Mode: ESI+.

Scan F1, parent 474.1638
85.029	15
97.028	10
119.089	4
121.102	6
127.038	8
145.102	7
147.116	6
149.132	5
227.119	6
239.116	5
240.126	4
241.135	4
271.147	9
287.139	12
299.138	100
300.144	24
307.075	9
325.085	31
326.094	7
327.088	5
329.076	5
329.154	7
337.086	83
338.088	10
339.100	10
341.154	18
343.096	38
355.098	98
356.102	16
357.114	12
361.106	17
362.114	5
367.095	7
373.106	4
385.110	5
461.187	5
Unknown. RT = 305 s

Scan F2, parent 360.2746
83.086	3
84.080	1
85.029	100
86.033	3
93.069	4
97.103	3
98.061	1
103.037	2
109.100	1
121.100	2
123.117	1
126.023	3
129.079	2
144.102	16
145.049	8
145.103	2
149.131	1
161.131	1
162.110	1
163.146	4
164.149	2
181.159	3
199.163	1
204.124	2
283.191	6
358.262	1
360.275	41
Lipid: CAR 12:0;O (C19H37NO5, [M+H]+). The places of the oxygens and of any double bond are not determined. RT = 316 s.
Peak formulas, by exact mass: 360.275 precursor; 283.191 C16H27O4+ (C3H11NO lost); 145.049 C6H9O4+; 144.102 C7H14NO2+; 85.029 C4H5O2+

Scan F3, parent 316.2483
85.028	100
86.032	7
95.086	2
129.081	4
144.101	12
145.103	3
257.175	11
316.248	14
[M+H]+ of CAR 10:0, C17H33NO4 (rule-based lipid annotation). RT = 316 s.
Peak formulas, by exact mass: 316.248 precursor; 257.175 C14H25O4+ (C3H9N lost); 144.101 C7H14NO2+ (C10H20O2 lost); 85.028 C4H5O2+

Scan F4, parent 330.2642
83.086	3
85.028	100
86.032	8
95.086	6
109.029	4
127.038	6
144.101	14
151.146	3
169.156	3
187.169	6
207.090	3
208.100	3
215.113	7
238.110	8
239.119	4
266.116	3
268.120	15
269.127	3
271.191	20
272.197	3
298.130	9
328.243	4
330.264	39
Fragments are those of a acylcarnitine. Mass fits CAR 11:0, C18H35NO4, as [M+H]+. RT = 323 s.
Peak formulas, by exact mass: 330.264 precursor; 271.191 C15H27O4+ (C3H9N lost); 187.169 C11H23O2+ (C7H13NO2 lost); 144.101 C7H14NO2+ (C11H22O2 lost); 127.038 C6H7O3+; 95.086 C7H11+; 85.028 C4H5O2+

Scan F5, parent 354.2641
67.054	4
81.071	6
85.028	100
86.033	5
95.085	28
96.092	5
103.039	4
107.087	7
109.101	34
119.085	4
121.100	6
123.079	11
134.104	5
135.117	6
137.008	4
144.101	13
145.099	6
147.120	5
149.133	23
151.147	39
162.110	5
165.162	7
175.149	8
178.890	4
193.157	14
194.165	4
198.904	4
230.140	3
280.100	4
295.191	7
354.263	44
acylcarnitine; CAR 13:2; C20H35NO4; [M+H]+. Double-bond position and branching are not determined. RT = 325 s.
Peak formulas, by exact mass: 354.263 precursor; 295.191 C17H27O4+ (C3H9N lost); 175.149 C13H19+ (C7H17NO4 lost); 151.147 C11H19+; 149.133 C11H17+; 135.117 C10H15+; 119.085 C9H11+; 109.101 C8H13+; 103.039 C4H7O3+; 95.085 C7H11+; 85.028 C4H5O2+; 67.054 C5H7+

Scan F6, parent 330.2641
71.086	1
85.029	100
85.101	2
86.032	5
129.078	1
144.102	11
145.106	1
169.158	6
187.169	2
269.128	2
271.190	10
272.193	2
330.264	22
Level 3: CAR 11:0 | C18H35NO4 | [M+H]+. Branching and the place of the chain on the backbone are not determined. RT = 327 s.
Peak formulas, by exact mass: 330.264 precursor; 271.190 C15H27O4+ (C3H9N lost); 169.158 C11H21O+ (C7H15NO3 lost); 144.102 C7H14NO2+ (C11H22O2 lost); 85.029 C4H5O2+

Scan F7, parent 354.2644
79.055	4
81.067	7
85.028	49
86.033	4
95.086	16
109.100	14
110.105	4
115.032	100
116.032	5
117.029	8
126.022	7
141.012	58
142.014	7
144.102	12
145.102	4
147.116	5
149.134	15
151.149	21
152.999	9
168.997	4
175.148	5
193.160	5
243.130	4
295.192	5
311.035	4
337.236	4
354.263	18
Fragments are those of a acylcarnitine. Mass fits CAR 13:2, C20H35NO4, as [M+H]+. Double-bond position and branching are not determined. RT = 328 s.
Peak formulas, by exact mass: 354.263 precursor; 175.148 C13H19+ (C7H17NO4 lost); 151.149 C11H19+; 147.116 C11H15+; 144.102 C7H14NO2+; 95.086 C7H11+; 85.028 C4H5O2+

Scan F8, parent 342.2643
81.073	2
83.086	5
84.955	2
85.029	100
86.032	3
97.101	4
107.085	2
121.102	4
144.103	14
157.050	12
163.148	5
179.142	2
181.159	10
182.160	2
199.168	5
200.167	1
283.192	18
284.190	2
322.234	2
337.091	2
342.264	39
CAR 12:1, C19H35NO4, [M+H]+; acylcarnitine by its class-specific fragments. Double-bond position and branching are not determined. RT = 329 s.
Peak formulas, by exact mass: 342.264 precursor; 181.159 C12H21O+ (C7H15NO3 lost); 163.148 C12H19+ (C7H17NO4 lost); 157.050 C7H9O4+ (C12H27N lost); 144.103 C7H14NO2+ (C12H22O2 lost); 85.029 C4H5O2+; 83.086 C6H11+

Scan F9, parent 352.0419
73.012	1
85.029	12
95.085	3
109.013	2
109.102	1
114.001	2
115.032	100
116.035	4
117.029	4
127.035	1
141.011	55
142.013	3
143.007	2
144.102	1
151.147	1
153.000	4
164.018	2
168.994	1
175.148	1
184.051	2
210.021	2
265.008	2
Putatively Meloxicam (C14H13N3O4S2, [M+H]+): Cc1cnc(NC(=O)C2=C(O)c3ccccc3S(=O)(=O)N2C)s1 The isomer Cc1cnc(NC(=O)C2C(=O)c3ccccc3S(=O)(=O)N2C)s1 fits about as well. RT = 330 s.
Peak formulas, by exact mass: 210.021 C9H8NO3S+ (C5H6N2OS lost); 153.000 C7H5O2S+ (C7H9N3O2S lost); 141.011 C5H5N2OS+; 117.029 C3H5N2O3+; 115.032 C4H7N2S+; 114.001 C4H4NOS+

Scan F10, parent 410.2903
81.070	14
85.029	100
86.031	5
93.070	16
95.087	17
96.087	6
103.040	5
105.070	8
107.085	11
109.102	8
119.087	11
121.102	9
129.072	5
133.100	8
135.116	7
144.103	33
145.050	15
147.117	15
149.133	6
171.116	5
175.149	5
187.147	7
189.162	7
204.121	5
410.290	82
Lipid: CAR 16:3;O (C23H39NO5, [M+H]+). Only the carbons, unsaturation and extra oxygens of the chain are known. RT = 330 s.
Peak formulas, by exact mass: 410.290 precursor; 187.147 C14H19+; 175.149 C13H19+; 171.116 C13H15+; 149.133 C11H17+; 147.117 C11H15+; 145.050 C6H9O4+; 135.116 C10H15+; 133.100 C10H13+; 109.102 C8H13+; 107.085 C8H11+; 105.070 C8H9+; 103.040 C4H7O3+; 95.087 C7H11+; 93.070 C7H9+; 85.029 C4H5O2+; 81.070 C6H9+

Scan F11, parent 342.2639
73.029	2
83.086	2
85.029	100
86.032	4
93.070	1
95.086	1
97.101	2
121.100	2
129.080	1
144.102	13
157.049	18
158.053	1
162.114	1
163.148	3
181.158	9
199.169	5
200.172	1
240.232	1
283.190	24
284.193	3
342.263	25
[M+H]+ of CAR 12:1, C19H35NO4 (rule-based lipid annotation). RT = 331 s.
Peak formulas, by exact mass: 342.263 precursor; 283.190 C16H27O4+ (C3H9N lost); 199.169 C12H23O2+ (C7H13NO2 lost); 181.158 C12H21O+ (C7H15NO3 lost); 157.049 C7H9O4+ (C12H27N lost); 144.102 C7H14NO2+ (C12H22O2 lost); 85.029 C4H5O2+

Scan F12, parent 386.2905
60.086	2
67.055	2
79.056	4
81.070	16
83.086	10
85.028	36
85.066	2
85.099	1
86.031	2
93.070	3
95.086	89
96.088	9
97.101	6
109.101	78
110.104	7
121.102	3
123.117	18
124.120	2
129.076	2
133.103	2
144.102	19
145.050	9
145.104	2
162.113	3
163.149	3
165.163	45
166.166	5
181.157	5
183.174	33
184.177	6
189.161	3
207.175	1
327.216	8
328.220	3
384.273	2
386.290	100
Fragments are those of a acylcarnitine. Mass fits CAR 14:1;O, C21H39NO5, as [M+H]+. RT = 336 s.
Peak formulas, by exact mass: 386.290 precursor; 327.216 C18H31O5+ (C3H9N lost); 183.174 C12H23O+; 165.163 C12H21+; 145.050 C6H9O4+; 144.102 C7H14NO2+; 123.117 C9H15+; 109.101 C8H13+; 97.101 C7H13+; 95.086 C7H11+; 85.028 C4H5O2+; 83.086 C6H11+; 81.070 C6H9+

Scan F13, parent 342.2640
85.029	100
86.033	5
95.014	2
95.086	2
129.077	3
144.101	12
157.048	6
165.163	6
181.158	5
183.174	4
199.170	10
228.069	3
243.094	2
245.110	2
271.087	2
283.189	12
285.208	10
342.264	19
Lipid: CAR 12:1 (C19H35NO4, [M+H]+). Double-bond position and branching are not determined. RT = 338 s.
Peak formulas, by exact mass: 342.264 precursor; 199.170 C12H23O2+ (C7H13NO2 lost); 183.174 C12H23O+ (C7H13NO3 lost); 181.158 C12H21O+ (C7H15NO3 lost); 144.101 C7H14NO2+ (C12H22O2 lost); 85.029 C4H5O2+

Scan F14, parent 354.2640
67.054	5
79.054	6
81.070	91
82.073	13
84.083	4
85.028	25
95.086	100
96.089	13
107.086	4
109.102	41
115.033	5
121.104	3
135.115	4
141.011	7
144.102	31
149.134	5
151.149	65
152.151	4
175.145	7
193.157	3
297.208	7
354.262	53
The ion is C20H36NO4+. RT = 339 s.
Peak formulas, by exact mass: 354.262 precursor; 151.149 C11H19+; 144.102 C7H14NO2+; 109.102 C8H13+; 107.086 C8H11+; 95.086 C7H11+; 85.028 C4H5O2+; 81.070 C6H9+; 79.054 C6H7+; 67.054 C5H7+

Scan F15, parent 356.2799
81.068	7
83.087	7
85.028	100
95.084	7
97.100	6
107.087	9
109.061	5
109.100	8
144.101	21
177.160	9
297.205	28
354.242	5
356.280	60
Lipid: CAR 13:1 (C20H37NO4, [M+H]+). RT = 343 s.
Peak formulas, by exact mass: 356.280 precursor; 144.101 C7H14NO2+; 97.100 C7H13+; 85.028 C4H5O2+

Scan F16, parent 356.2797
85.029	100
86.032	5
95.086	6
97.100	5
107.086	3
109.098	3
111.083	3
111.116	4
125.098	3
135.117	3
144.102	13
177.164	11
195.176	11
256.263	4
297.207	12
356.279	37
Level 3: CAR 13:1 | C20H37NO4 | [M+H]+. RT = 346 s.
Peak formulas, by exact mass: 356.279 precursor; 297.207 C17H29O4+ (C3H9N lost); 177.164 C13H21+ (C7H17NO4 lost); 144.102 C7H14NO2+; 111.116 C8H15+; 97.100 C7H13+; 95.086 C7H11+; 85.029 C4H5O2+

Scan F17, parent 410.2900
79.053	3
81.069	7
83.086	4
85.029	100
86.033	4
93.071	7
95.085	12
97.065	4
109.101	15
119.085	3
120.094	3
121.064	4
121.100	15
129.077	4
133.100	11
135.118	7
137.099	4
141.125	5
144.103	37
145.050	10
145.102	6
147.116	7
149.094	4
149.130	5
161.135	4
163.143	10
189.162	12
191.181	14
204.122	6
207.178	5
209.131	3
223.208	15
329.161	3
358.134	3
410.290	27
Level 3: CAR 16:3;O | C23H39NO5 | [M+H]+. The places of the oxygens and of any double bond are not determined. RT = 346 s.
Peak formulas, by exact mass: 410.290 precursor; 204.122 C9H18NO4+; 147.116 C11H15+; 145.102 C11H13+; 145.050 C6H9O4+; 135.118 C10H15+; 133.100 C10H13+; 109.101 C8H13+; 97.065 C6H9O+; 95.085 C7H11+; 93.071 C7H9+; 85.029 C4H5O2+; 83.086 C6H11+; 81.069 C6H9+

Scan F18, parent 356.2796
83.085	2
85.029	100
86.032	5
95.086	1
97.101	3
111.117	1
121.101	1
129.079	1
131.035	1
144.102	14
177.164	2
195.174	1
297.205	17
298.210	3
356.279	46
[M+H]+ of CAR 13:1, C20H37NO4 (rule-based lipid annotation). Double-bond position and branching are not determined. RT = 347 s.
Peak formulas, by exact mass: 356.279 precursor; 297.205 C17H29O4+ (C3H9N lost); 144.102 C7H14NO2+; 85.029 C4H5O2+

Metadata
Source: Acinonyx jubatus
Acquired on: maXis
Sample: material: feces; treatment: original diet (Special Beef); health: healthy; method: C18 positive ESI maXis
Title: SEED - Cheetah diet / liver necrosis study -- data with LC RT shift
